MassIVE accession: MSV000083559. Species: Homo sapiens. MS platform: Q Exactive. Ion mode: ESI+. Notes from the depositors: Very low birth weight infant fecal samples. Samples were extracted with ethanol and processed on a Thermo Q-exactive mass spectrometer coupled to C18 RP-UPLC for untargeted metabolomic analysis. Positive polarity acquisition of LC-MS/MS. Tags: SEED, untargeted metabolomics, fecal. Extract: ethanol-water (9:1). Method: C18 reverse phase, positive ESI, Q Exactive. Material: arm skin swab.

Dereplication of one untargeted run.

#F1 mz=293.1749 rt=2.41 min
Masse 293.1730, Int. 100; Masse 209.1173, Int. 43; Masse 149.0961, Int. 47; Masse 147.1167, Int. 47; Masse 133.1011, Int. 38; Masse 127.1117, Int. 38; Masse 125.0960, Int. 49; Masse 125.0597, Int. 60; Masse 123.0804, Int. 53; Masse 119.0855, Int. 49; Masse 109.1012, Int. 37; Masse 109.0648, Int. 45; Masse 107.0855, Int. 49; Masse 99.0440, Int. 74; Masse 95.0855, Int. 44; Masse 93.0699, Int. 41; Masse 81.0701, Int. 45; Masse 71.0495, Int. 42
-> The ion is C17H25O4+. Confidence 0.98.
Annotated peaks: 71.0495 C4H7O+; 81.0701 C6H9+; 93.0699 C7H9+; 95.0855 C7H11+; 99.0440 C5H7O2+; 107.0855 C8H11+; 109.0648 C7H9O+; 109.1012 C8H13+; 119.0855 C9H11+; 125.0597 C7H9O2+; 125.0960 C8H13O+; 127.1117 C8H15O+; 133.1011 C10H13+; 147.1167 C11H15+; 149.0961 C10H13O+; 209.1173 C12H17O3+ loss of C5H8O; 293.1730 C17H25O4+ (precursor)

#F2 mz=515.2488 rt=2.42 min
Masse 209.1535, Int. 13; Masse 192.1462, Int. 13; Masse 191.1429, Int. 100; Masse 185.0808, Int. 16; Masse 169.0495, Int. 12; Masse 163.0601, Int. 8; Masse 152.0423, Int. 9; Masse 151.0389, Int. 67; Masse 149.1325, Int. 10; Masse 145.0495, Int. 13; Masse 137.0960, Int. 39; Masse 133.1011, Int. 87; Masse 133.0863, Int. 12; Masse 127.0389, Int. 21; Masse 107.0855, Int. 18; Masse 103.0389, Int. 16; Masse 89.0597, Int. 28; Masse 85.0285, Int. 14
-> Ion C25H39O11+, likely [M+H]+ of C25H38O11; structure open. Class: Saccharolipids. Confidence 0.98.
Annotated peaks: 85.0285 C4H5O2+; 89.0597 C4H9O2+; 103.0389 C4H7O3+; 107.0855 C8H11+; 127.0389 C6H7O3+; 133.0863 C6H13O3+; 133.1011 C10H13+; 137.0960 C9H13O+; 145.0495 C6H9O4+; 149.1325 C11H17+; 151.0389 C8H7O3+; 163.0601 C6H11O5+; 169.0495 C8H9O4+; 185.0808 C9H13O4+; 191.1429 C13H19O+; 209.1535 C13H21O2+
Ranked candidates for C25H38O11 [M+H]+: CC1=CC(=O)CC(C)(C)C1C=CC(C)OC1OC(CO)C(O)C(OC(=O)CC(C)(O)CC(=O)O)C1O (in silico): 0.08; CC1=CC(=O)CC(C)(C)C1C=CC(C)OC1OC(COC(=O)CC(C)(O)CC(=O)O)C(O)C(O)C1O (in silico): 0.07; something else: 0.85

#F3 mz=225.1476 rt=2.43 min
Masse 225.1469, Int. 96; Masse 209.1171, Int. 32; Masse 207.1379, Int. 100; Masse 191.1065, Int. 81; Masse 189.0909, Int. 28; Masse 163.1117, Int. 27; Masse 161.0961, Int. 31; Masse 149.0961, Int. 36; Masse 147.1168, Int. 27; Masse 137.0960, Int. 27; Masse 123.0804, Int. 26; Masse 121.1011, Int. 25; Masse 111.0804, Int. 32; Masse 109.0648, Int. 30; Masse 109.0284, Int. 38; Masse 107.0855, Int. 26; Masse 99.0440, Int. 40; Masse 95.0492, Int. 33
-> The ion is C13H21O3+. Confidence 1.00.
Annotated peaks: 95.0492 C6H7O+; 99.0440 C5H7O2+; 107.0855 C8H11+; 109.0284 C6H5O2+; 109.0648 C7H9O+; 111.0804 C7H11O+; 121.1011 C9H13+; 137.0960 C9H13O+ loss of C4H8O2; 147.1168 C11H15+ loss of C2H6O3; 149.0961 C10H13O+ loss of C3H8O2; 161.0961 C11H13O+ loss of C2H8O2; 163.1117 C11H15O+ loss of C2H6O2; 191.1065 C12H15O2+ loss of CH6O; 207.1379 C13H19O2+ loss of H2O; 209.1171 C12H17O3+ loss of CH4; 225.1469 C13H21O3+ (precursor)

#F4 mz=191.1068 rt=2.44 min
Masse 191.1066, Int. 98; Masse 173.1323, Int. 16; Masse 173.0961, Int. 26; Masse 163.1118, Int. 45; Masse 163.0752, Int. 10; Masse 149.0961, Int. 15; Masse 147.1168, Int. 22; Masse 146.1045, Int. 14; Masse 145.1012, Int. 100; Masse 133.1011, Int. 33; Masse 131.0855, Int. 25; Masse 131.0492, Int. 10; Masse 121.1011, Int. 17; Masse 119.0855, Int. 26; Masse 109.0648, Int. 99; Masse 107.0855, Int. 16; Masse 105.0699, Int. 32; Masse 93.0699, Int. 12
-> The ion is C12H15O2+. Confidence 1.00.
Annotated peaks: 93.0699 C7H9+ loss of C5H6O2; 105.0699 C8H9+ loss of C4H6O2; 107.0855 C8H11+ loss of C4H4O2; 109.0648 C7H9O+ loss of C5H6O; 119.0855 C9H11+ loss of C3H4O2; 121.1011 C9H13+ loss of C3H2O2; 131.0492 C9H7O+ loss of C3H8O; 131.0855 C10H11+ loss of C2H4O2; 133.1011 C10H13+ loss of C2H2O2; 145.1012 C11H13+ loss of CH2O2; 147.1168 C11H15+ loss of CO2; 149.0961 C10H13O+ loss of C2H2O; 163.0752 C10H11O2+ loss of C2H4; 163.1118 C11H15O+ loss of CO; 173.0961 C12H13O+ loss of H2O; 191.1066 C12H15O2+ (precursor)

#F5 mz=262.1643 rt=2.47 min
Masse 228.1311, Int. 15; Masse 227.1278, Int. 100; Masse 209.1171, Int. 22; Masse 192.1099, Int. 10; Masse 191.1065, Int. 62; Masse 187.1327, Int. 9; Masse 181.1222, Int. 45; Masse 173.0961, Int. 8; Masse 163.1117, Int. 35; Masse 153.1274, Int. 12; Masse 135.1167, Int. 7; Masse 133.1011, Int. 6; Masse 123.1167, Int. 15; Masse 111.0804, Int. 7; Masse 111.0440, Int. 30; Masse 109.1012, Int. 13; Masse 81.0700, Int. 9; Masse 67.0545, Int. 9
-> Ion C12H24NO5+, likely [M+NH4]+ of C12H20O5; structure open. Confidence 0.98.
Annotated peaks: 67.0545 C5H7+; 81.0700 C6H9+; 109.1012 C8H13+; 111.0440 C6H7O2+; 111.0804 C7H11O+; 123.1167 C9H15+; 133.1011 C10H13+; 135.1167 C10H15+; 153.1274 C10H17O+; 163.1117 C11H15O+ loss of CH9NO4; 173.0961 C12H13O+ loss of H11NO4; 181.1222 C11H17O2+ loss of CH7NO3; 187.1327 C10H19O3+ loss of C2H5NO2; 191.1065 C12H15O2+ loss of H9NO3; 209.1171 C12H17O3+ loss of 2 H2O + NH3; 227.1278 C12H19O4+ loss of H2O + NH3
Ranked candidates for C12H20O5 [M+NH4]+: 4-Oxododecanedioic acid, O=C(O)CCCCCCCC(=O)CCC(=O)O: 0.30; 6-Oxododecanedioic acid, O=C(O)CCCCCC(=O)CCCCC(=O)O: 0.04; something else: 0.66

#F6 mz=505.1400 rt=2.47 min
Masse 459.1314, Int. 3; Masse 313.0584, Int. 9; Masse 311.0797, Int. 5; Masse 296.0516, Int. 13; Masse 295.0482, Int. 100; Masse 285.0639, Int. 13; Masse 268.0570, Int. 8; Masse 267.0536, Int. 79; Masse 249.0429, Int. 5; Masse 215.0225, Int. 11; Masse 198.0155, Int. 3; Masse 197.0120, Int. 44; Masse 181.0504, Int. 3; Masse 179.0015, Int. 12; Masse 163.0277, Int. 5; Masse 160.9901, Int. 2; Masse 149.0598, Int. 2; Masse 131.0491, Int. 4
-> No confident match or formula.

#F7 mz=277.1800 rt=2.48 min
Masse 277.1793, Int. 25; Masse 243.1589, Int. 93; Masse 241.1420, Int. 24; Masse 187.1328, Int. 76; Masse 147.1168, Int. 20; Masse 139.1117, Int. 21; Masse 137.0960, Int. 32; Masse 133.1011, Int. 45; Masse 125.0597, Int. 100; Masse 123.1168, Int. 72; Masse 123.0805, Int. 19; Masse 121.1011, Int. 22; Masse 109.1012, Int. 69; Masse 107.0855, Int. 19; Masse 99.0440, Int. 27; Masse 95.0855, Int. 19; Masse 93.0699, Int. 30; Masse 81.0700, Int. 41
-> The ion is C17H25O3+. Confidence 1.00.
Annotated peaks: 81.0700 C6H9+; 93.0699 C7H9+; 95.0855 C7H11+; 99.0440 C5H7O2+; 107.0855 C8H11+; 109.1012 C8H13+; 121.1011 C9H13+; 123.1168 C9H15+; 125.0597 C7H9O2+; 133.1011 C10H13+; 137.0960 C9H13O+; 139.1117 C9H15O+; 147.1168 C11H15+; 187.1328 C10H19O3+ loss of C7H6; 277.1793 C17H25O3+ (precursor)

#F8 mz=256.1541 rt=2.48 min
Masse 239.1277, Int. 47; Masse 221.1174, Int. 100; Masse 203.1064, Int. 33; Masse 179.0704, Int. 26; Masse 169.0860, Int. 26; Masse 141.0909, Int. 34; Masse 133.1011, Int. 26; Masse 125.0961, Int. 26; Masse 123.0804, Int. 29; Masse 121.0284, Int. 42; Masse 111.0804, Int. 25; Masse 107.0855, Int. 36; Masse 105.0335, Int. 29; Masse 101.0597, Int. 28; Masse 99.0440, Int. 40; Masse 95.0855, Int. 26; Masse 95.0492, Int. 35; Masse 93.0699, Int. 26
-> The ion is C13H22NO4+. Confidence 0.96.
Annotated peaks: 93.0699 C7H9+; 95.0492 C6H7O+; 95.0855 C7H11+; 99.0440 C5H7O2+; 101.0597 C5H9O2+; 105.0335 C7H5O+; 107.0855 C8H11+; 111.0804 C7H11O+; 121.0284 C7H5O2+; 125.0961 C8H13O+; 133.1011 C10H13+; 141.0909 C8H13O2+; 169.0860 C9H13O3+ loss of C4H9NO; 179.0704 C10H11O3+ loss of C3H11NO; 203.1064 C13H15O2+ loss of 2 H2O + NH3; 221.1174 C13H17O3+ loss of H2O + NH3; 239.1277 C13H19O4+ loss of NH3

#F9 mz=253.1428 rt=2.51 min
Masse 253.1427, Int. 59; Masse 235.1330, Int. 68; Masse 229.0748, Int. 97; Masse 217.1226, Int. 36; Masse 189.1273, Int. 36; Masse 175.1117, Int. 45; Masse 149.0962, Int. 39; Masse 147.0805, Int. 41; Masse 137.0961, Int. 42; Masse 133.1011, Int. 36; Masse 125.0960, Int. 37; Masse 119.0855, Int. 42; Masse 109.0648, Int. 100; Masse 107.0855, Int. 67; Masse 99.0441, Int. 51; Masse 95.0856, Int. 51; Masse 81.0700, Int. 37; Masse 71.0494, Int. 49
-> The ion is C14H21O4+. Confidence 1.00.
Annotated peaks: 71.0494 C4H7O+; 81.0700 C6H9+; 95.0856 C7H11+; 99.0441 C5H7O2+; 107.0855 C8H11+; 109.0648 C7H9O+; 119.0855 C9H11+; 125.0960 C8H13O+; 133.1011 C10H13+; 137.0961 C9H13O+; 147.0805 C10H11O+; 149.0962 C10H13O+; 175.1117 C12H15O+ loss of C2H6O3; 189.1273 C13H17O+ loss of CH2O2 + H2O; 217.1226 C14H17O2+ loss of 2 H2O; 235.1330 C14H19O3+ loss of H2O; 253.1427 C14H21O4+ (precursor)

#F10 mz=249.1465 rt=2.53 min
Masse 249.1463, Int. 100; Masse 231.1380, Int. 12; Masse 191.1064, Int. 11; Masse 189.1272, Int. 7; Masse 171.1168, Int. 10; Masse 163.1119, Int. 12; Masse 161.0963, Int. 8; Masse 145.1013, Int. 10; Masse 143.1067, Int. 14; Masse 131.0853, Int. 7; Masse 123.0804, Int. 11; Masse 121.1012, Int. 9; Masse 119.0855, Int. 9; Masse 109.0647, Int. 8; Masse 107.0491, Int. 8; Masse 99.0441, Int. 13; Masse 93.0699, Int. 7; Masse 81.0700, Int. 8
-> The ion is C15H21O3+. Confidence 1.00.
Annotated peaks: 81.0700 C6H9+; 93.0699 C7H9+; 99.0441 C5H7O2+; 107.0491 C7H7O+; 109.0647 C7H9O+; 119.0855 C9H11+; 121.1012 C9H13+; 131.0853 C10H11+; 143.1067 C8H15O2+; 145.1013 C11H13+; 161.0963 C11H13O+ loss of C4H8O2; 163.1119 C11H15O+ loss of C4H6O2; 171.1168 C13H15+ loss of C2H6O3; 189.1272 C13H17O+ loss of C2H4O2; 191.1064 C12H15O2+ loss of C3H6O; 231.1380 C15H19O2+ loss of H2O; 249.1463 C15H21O3+ (precursor)

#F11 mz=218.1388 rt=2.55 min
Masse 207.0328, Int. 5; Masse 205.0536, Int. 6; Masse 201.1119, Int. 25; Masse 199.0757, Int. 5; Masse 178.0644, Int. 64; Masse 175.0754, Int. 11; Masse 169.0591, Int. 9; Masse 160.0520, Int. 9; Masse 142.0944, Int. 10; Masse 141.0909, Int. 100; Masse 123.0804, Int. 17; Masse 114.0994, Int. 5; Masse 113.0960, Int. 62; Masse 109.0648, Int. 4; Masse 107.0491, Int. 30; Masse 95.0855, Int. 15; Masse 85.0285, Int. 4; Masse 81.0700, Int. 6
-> Ion C10H20NO4+, likely [M+NH4]+ of C10H16O4; structure open. Confidence 0.99.
Annotated peaks: 81.0700 C6H9+; 85.0285 C4H5O2+; 95.0855 C7H11+; 107.0491 C7H7O+; 109.0648 C7H9O+; 113.0960 C7H13O+; 141.0909 C8H13O2+ loss of C2H7NO2; 201.1119 C10H17O4+ loss of NH3

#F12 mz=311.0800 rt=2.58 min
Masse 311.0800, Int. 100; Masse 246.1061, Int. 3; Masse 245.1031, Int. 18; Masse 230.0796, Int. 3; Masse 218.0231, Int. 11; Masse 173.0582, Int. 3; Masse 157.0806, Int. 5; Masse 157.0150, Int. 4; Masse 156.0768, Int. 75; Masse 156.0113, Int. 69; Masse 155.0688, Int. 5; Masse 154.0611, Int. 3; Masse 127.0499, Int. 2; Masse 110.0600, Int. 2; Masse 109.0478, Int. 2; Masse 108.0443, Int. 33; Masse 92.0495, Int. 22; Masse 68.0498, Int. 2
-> Neutral formula C12H14N4O4S ([M+H]+); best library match Sulfadimethoxine, SMILES COc1cc(NS(=O)(=O)c2ccc(N)cc2)nc(OC)n1. Could also be Sulfadoxine (COc1ncnc(NS(=O)(=O)c2ccc(N)cc2)c1OC). Belongs to Benzene and substituted derivatives.
Annotated peaks: 92.0495 C6H6N+; 108.0443 C6H6NO+; 110.0600 C6H8NO+; 127.0499 C5H7N2O2+; 154.0611 C6H8N3O2+; 156.0113 C6H6NO2S+; 156.0768 C6H10N3O2+; 218.0231 C6H8N3O4S+ loss of C6H7N; 245.1031 C12H13N4O2+ loss of H2O2S; 311.0800 C12H15N4O4S+ (precursor)
